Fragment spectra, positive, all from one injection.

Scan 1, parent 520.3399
m/z 86.100 rel_int 19.2
m/z 95.088 rel_int 1.0
m/z 104.108 rel_int 26.0 id C5H14NO+
m/z 105.070 rel_int 11.0 id C8H9+
m/z 105.085 rel_int 2.1
m/z 107.084 rel_int 1.4
m/z 119.045 rel_int 1.1
m/z 119.086 rel_int 6.4 id C9H11+
m/z 125.000 rel_int 6.6 id C2H6O4P+
m/z 129.054 rel_int 0.8
m/z 159.112 rel_int 0.9
m/z 184.072 rel_int 54.7 id C5H15NO4P+
m/z 187.143 rel_int 1.9
m/z 195.031 rel_int 9.2
m/z 502.327 rel_int 23.3 id C26H49NO6P+ (H2O lost)
m/z 520.339 rel_int 100.0 id C26H51NO7P+ (precursor)
Annotation: lysophosphatidylcholine; LPC 18:2; C26H50NO7P; [M+H]+. Observed at 7.8 min.

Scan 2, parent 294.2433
m/z 67.055 rel_int 12.8 id C5H7+
m/z 71.088 rel_int 5.8
m/z 79.055 rel_int 12.9 id C6H7+
m/z 81.036 rel_int 8.4
m/z 81.070 rel_int 9.2 id C6H9+
m/z 91.056 rel_int 5.6 id C7H7+
m/z 93.070 rel_int 9.2 id C7H9+
m/z 95.049 rel_int 15.6 id C6H7O+ (C12H25NO lost)
m/z 95.086 rel_int 10.6 id C7H11+ (C11H21NO2 lost)
m/z 97.065 rel_int 3.6
m/z 99.083 rel_int 4.8
m/z 105.072 rel_int 4.9
m/z 107.086 rel_int 3.6
m/z 119.085 rel_int 8.5 id C9H11+ (C9H21NO2 lost)
m/z 123.080 rel_int 5.5 id C8H11O+ (C10H21NO lost)
m/z 123.116 rel_int 5.8 id C9H15+ (C9H17NO2 lost)
m/z 131.084 rel_int 4.0
m/z 137.096 rel_int 9.4 id C9H13O+ (C9H19NO lost)
m/z 149.133 rel_int 5.3 id C11H17+ (C7H15NO2 lost)
m/z 151.110 rel_int 27.6 id C10H15O+ (C8H17NO lost)
m/z 179.146 rel_int 8.4
m/z 191.141 rel_int 8.1 id C13H19O+ (C5H13NO lost)
m/z 221.156 rel_int 9.0
m/z 235.173 rel_int 4.0
m/z 249.227 rel_int 3.8
m/z 276.231 rel_int 12.4 id C18H30NO+ (H2O lost)
m/z 277.214 rel_int 100.0 id C18H29O2+ (NH3 lost)
m/z 294.246 rel_int 10.4 id C18H32NO2+ (precursor)
Annotation: Ion formula C18H32NO2+; adduct and structure open. (p = 0.99). Observed at 7.9 min.

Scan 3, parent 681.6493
m/z 100.110 rel_int 1.1
m/z 358.368 rel_int 100.0 id C22H48NO2+
m/z 364.351 rel_int 1.6
m/z 364.360 rel_int 1.0
m/z 381.381 rel_int 5.4 id C24H49N2O+
m/z 645.625 rel_int 32.9 id C42H81N2O2+ (2 H2O lost)
m/z 663.479 rel_int 2.1
m/z 663.640 rel_int 2.1
m/z 681.648 rel_int 11.0 id C42H85N2O4+ (precursor)
Annotation: Ion formula probably C42H85N2O4+. (p = 0.58). Observed at 7.9 min.
Candidates for C42H84N2O4 [M+H]+, with the chance of each: CCCCCCC(O)CCCCCCCCCCC(=O)NCCCCCCNC(=O)CCCCCCCCCCC(O)CCCCCC, p=0.43; something else, p=0.57

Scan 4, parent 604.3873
m/z 87.046 rel_int 17.3
m/z 93.070 rel_int 3.8
m/z 121.066 rel_int 8.8 id C8H9O+
m/z 133.094 rel_int 5.1
m/z 163.076 rel_int 4.5 id C10H11O2+
m/z 163.150 rel_int 4.5
m/z 177.127 rel_int 70.3 id C12H17O+
m/z 195.116 rel_int 7.4 id C15H15+
m/z 207.103 rel_int 71.2 id C12H15O3+
m/z 219.135 rel_int 18.4
m/z 263.165 rel_int 100.0 id C16H23O3+
m/z 263.250 rel_int 4.3
m/z 281.117 rel_int 3.0
m/z 306.241 rel_int 6.2 id C19H32NO2+
m/z 325.245 rel_int 12.8
m/z 325.267 rel_int 4.8
m/z 325.330 rel_int 6.4
m/z 327.287 rel_int 6.4 id C20H39O3+
m/z 429.387 rel_int 7.3
m/z 441.319 rel_int 7.4
m/z 475.230 rel_int 28.0 id C26H35O8+ (C8H19N lost)
m/z 531.291 rel_int 14.3 id C30H43O8+ (C4H11N lost)
m/z 541.370 rel_int 8.2
m/z 569.389 rel_int 3.2
m/z 569.495 rel_int 6.3
m/z 587.362 rel_int 6.4 id C34H51O8+ (NH3 lost)
m/z 587.419 rel_int 15.0
m/z 604.390 rel_int 70.6 id C34H54NO8+ (precursor)
Annotation: Cc1cc(CCC(=O)OCCOCCOCCOC(=O)CCc2cc(C)c(O)c(C(C)(C)C)c2)cc(C(C)(C)C)c1O or a close isomer (C34H50O8, [M+NH4]+). Likely class: Benzene and substituted derivatives. (p = 0.93). Observed at 8.6 min.
Candidates for C34H50O8 [M+NH4]+, with the chance of each: Cc1cc(CCC(=O)OCCOCCOCCOC(=O)CCc2cc(C)c(O)c(C(C)(C)C)c2)cc(C(C)(C)C)c1O, p=0.39; Cc1cc(O)c(C(C)(C)C)cc1CCC(=O)OCCOCCOCCOC(=O)CCc1cc(C(C)(C)C)c(O)cc1C, p=0.05; something else, p=0.56

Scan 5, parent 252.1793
m/z 43.022 rel_int 2.1
m/z 45.036 rel_int 35.9
m/z 72.939 rel_int 8.4
m/z 73.030 rel_int 100.0 id C3H5O2+ (C8H21NO3 lost)
m/z 89.059 rel_int 23.0 id C4H9O2+ (C7H17NO3 lost)
m/z 224.089 rel_int 9.8
Annotation: C11H26NO5+; most likely C11H22O5 as [M+NH4]+. No structure assigned. (p = 0.94). Observed at 8.6 min.
Candidates for C11H22O5 [M+NH4]+, with the chance of each: 2-[2-(2-butoxyethoxy)ethoxy]ethyl formate, CCCCOCCOCCOCCOC=O, p=0.62; something else, p=0.38

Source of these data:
Source given for the study: unidentified soil organisms
Mass spectrometer: TripleTOF 5600
Method: positive mode, TripleTOF 5600
Material: soil
Dataset: Nitrogen deposition soil samples
Accession: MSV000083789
